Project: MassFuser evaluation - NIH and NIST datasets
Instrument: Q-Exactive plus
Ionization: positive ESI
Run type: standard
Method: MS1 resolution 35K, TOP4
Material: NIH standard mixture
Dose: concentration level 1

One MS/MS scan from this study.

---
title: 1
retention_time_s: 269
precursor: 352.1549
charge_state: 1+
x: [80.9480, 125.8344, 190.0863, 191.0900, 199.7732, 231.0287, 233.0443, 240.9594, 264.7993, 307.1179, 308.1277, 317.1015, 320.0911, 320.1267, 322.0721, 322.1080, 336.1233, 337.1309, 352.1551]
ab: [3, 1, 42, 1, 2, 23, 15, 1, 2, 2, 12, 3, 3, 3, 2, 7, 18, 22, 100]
label: [null, null, "C11H12NO2+ (C10H10O2 lost)", null, null, null, null, null, null, null, "C19H18NO3+ (C2H4O lost)", null, null, null, null, "C19H16NO4+ (C2H6 lost)", "C20H18NO4+ (CH4 lost)", "C20H19NO4+•", "C21H22NO4+ (precursor)"]
Composition C21H22NO4+; not identified further.
